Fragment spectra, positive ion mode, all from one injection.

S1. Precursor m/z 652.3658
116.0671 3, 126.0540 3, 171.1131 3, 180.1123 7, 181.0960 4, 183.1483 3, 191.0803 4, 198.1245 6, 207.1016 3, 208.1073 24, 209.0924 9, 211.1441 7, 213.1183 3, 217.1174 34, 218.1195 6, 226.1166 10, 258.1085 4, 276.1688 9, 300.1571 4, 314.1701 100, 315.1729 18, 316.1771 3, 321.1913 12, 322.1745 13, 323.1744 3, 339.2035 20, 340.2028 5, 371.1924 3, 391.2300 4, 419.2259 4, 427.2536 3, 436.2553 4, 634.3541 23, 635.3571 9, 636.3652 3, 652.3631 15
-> Ion C30H50N7O9+, likely [M+H]+ of C30H49N7O9; structure open. Class: Polypeptides. (p = 0.98). RT 1.8 min.
Ranked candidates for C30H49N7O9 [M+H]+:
  CC(C)CC(NC(=O)C1CCCN1C(=O)C(N)CCC(N)=O)C(=O)N1CCCC1C(=O)N1CCCC1C(=O)NC(C(=O)O)C(C)O (in silico): 8%
  CCC(C)C(NC(=O)C1CCCN1C(=O)C(N)CCC(N)=O)C(=O)N1CCCC1C(=O)N1CCCC1C(=O)NC(C(=O)O)C(C)O (in silico): 4%
  none of these: 88%
Annotated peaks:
  180.1123 C9H14N3O+
  181.0960 C9H13N2O2+
  191.0803 C10H11N2O2+
  208.1073 C10H14N3O2+
  209.0924 C10H13N2O3+
  211.1441 C11H19N2O2+
  276.1688 C15H22N3O2+
  340.2028 C25H26N+
  436.2553 C21H34N5O5+
  634.3541 C30H48N7O8+ (H2O lost)
  652.3631 C30H50N7O9+ precursor

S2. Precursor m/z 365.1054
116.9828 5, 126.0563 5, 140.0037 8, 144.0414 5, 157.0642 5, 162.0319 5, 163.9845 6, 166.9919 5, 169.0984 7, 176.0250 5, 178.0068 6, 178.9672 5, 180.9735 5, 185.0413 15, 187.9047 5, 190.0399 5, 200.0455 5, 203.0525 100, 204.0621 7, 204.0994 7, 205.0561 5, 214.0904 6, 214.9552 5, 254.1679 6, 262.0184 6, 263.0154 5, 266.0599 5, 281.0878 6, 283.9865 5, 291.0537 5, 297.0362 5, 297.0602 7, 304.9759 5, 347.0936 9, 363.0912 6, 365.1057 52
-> The ion is C12H22NaO11+. Class: Organooxygen compounds. (p = 0.97). RT 0.3 min.
Annotated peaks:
  157.0642 C11H9O+
  185.0413 C6H10NaO5+
  203.0525 C6H12NaO6+
  347.0936 C12H20NaO10+ (H2O lost)
  365.1057 C12H22NaO11+ precursor

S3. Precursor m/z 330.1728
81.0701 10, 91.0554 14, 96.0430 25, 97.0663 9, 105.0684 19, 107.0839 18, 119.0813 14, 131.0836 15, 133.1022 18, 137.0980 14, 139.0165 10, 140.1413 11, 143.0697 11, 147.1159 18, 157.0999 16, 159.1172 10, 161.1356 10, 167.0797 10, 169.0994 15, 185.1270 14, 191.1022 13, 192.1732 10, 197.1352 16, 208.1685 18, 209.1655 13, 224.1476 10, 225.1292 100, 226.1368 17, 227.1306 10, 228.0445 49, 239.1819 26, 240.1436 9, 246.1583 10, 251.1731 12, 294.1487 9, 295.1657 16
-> The ion is C16H28NO4S+. (p = 0.90). RT 2.5 min.
Annotated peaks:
  81.0701 C6H9+
  96.0430 C5H6NO+
  143.0697 C7H11O3+
  147.1159 C11H15+
  157.0999 C12H13+
  159.1172 C12H15+
  161.1356 C9H21S+
  169.0994 C13H13+
  192.1732 C13H22N+
  197.1352 C12H21S+
  208.1685 C13H22NO+
  225.1292 C13H21OS+
  228.0445 C10H12O4S+•
  239.1819 C15H27S+ (CHNO4 lost)

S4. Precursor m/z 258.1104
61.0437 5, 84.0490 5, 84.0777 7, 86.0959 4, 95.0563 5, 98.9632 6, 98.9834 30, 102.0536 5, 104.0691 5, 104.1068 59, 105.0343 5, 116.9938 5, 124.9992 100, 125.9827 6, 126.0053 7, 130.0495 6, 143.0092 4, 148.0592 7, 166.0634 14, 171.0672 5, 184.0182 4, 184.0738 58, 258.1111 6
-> The ion is C8H21NO6P+. (p = 1.00). RT 0.3 min.
Annotated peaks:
  86.0959 C5H12N+
  98.9834 H4O4P+
  102.0536 C4H8NO2+
  104.0691 C4H10NO2+
  104.1068 C5H14NO+
  124.9992 C2H6O4P+
  130.0495 C5H8NO3+
  143.0092 C2H8O5P+
  258.1111 C8H21NO6P+ precursor

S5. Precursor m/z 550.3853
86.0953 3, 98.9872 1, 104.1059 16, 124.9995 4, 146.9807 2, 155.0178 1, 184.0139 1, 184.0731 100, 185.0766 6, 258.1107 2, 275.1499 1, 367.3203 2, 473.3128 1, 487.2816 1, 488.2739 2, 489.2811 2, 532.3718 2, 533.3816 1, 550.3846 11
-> [M+H]+ of LPC 20:1, C28H56NO7P. (p = 1.00). RT 4.5 min.
Annotated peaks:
  104.1059 C5H14NO+
  124.9995 C2H6O4P+
  184.0731 C5H15NO4P+
  550.3846 C28H57NO7P+ precursor

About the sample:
Source: Mus musculus
Acquired on: impact
This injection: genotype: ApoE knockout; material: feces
Project: ApoE-Knockout Mice Hypoxia Antibiotics
Tags: Fecal, Mouse, Hypoxia
